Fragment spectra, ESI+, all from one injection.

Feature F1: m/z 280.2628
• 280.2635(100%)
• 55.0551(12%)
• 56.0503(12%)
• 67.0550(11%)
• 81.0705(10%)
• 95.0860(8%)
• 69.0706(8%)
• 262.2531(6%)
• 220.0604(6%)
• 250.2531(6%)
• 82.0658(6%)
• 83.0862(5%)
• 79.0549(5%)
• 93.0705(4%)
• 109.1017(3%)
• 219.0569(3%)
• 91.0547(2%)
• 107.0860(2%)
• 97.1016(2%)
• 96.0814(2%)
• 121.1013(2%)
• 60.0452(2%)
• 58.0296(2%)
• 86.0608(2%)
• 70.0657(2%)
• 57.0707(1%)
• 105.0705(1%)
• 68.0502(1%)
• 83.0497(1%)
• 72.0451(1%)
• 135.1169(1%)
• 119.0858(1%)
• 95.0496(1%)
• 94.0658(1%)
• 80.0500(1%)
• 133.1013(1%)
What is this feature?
Ion formula C18H34NO+; adduct and structure open. It comes off at 2.8 min.
Peaks: m/z 280.2635 C18H34NO+ (precursor); m/z 262.2531 C18H32N+ loss of H2O; m/z 250.2531 C17H32N+ loss of CH2O; m/z 135.1169 C10H15+; m/z 133.1013 C10H13+; m/z 121.1013 C9H13+; m/z 119.0858 C9H11+; m/z 109.1017 C8H13+; m/z 107.0860 C8H11+; m/z 105.0705 C8H9+; m/z 97.1016 C7H13+; m/z 96.0814 C6H10N+; m/z 95.0860 C7H11+; m/z 95.0496 C6H7O+; m/z 94.0658 C6H8N+; m/z 93.0705 C7H9+; m/z 91.0547 C7H7+; m/z 86.0608 C4H8NO+; m/z 83.0862 C6H11+; m/z 83.0497 C5H7O+; m/z 82.0658 C5H8N+; m/z 81.0705 C6H9+; m/z 80.0500 C5H6N+; m/z 79.0549 C6H7+; m/z 72.0451 C3H6NO+; m/z 70.0657 C4H8N+; m/z 69.0706 C5H9+; m/z 68.0502 C4H6N+; m/z 67.0550 C5H7+; m/z 60.0452 C2H6NO+; m/z 58.0296 C2H4NO+; m/z 57.0707 C4H9+; m/z 56.0503 C3H6N+; m/z 55.0551 C4H7+

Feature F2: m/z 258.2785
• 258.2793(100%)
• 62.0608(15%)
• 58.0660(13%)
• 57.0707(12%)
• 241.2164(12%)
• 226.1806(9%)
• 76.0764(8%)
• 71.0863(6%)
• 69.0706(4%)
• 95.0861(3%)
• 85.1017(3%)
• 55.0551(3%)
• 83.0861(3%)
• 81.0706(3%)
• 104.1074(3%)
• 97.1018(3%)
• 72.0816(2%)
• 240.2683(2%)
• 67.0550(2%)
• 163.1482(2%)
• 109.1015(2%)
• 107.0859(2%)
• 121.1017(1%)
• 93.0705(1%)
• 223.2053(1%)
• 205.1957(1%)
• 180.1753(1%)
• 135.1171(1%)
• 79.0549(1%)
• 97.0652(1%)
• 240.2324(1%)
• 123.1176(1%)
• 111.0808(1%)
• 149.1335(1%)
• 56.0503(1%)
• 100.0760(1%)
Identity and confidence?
Ion formula C16H36NO+; adduct and structure open. It comes off at 2.8 min.
Peaks: m/z 258.2793 C16H36NO+ (precursor); m/z 123.1176 C9H15+; m/z 109.1015 C8H13+; m/z 104.1074 C5H14NO+; m/z 97.1018 C7H13+; m/z 95.0861 C7H11+; m/z 85.1017 C6H13+; m/z 83.0861 C6H11+; m/z 81.0706 C6H9+; m/z 76.0764 C3H10NO+; m/z 72.0816 C4H10N+; m/z 71.0863 C5H11+; m/z 69.0706 C5H9+; m/z 67.0550 C5H7+; m/z 62.0608 C2H8NO+; m/z 58.0660 C3H8N+; m/z 57.0707 C4H9+; m/z 56.0503 C3H6N+; m/z 55.0551 C4H7+

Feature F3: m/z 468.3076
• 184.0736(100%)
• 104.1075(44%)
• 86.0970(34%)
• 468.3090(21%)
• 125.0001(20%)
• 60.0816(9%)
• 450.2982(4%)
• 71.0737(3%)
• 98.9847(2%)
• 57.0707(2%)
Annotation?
Level 3: LPC 14:0 | C22H46NO7P | [M+H]+. Branching and the place of the chain on the backbone are not determined. It comes off at 2.8 min.
Peaks: m/z 468.3090 C22H47NO7P+ (precursor); m/z 450.2982 C22H45NO6P+ loss of H2O; m/z 184.0736 C5H15NO4P+; m/z 125.0001 C2H6O4P+; m/z 104.1075 C5H14NO+; m/z 86.0970 C5H12N+; m/z 60.0816 C3H10N+

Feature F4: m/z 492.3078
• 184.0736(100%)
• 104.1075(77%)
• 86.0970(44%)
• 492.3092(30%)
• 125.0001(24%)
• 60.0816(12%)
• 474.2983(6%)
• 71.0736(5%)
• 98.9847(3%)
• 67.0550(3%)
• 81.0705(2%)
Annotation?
[M+H]+ of LPC 16:2, C24H46NO7P (rule-based lipid annotation). It comes off at 2.8 min.
Peaks: m/z 492.3092 C24H47NO7P+ (precursor); m/z 474.2983 C24H45NO6P+ loss of H2O; m/z 184.0736 C5H15NO4P+; m/z 125.0001 C2H6O4P+; m/z 104.1075 C5H14NO+; m/z 86.0970 C5H12N+; m/z 60.0816 C3H10N+

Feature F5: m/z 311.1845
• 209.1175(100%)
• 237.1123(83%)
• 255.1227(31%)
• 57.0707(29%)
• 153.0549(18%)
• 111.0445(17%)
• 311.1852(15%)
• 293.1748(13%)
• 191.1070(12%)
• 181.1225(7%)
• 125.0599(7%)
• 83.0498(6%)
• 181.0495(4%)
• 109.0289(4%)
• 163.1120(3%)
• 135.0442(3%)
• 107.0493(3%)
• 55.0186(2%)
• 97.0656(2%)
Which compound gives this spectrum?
Ion formula C17H27O5+; adduct and structure open. It comes off at 2.8 min.
Peaks: m/z 311.1852 C17H27O5+ (precursor); m/z 293.1748 C17H25O4+ loss of H2O; m/z 255.1227 C13H19O5+ loss of C4H8; m/z 237.1123 C13H17O4+ loss of C4H10O; m/z 209.1175 C12H17O3+; m/z 191.1070 C12H15O2+; m/z 181.1225 C11H17O2+; m/z 181.0495 C9H9O4+; m/z 153.0549 C8H9O3+; m/z 125.0599 C7H9O2+; m/z 111.0445 C6H7O2+; m/z 83.0498 C5H7O+; m/z 57.0707 C4H9+

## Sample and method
Source: Mus musculus
Instrument: Q Exactive Plus
Preparation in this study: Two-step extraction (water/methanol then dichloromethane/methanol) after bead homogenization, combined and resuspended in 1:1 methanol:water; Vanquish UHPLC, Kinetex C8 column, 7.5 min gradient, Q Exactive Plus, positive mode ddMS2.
Material: lung tissue
Method: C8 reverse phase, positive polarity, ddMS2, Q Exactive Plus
Treatment: uninfected control
Latitude and longitude as deposited: 35.19 N, 97.44 W
Extract: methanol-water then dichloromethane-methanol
Health: healthy
Dataset: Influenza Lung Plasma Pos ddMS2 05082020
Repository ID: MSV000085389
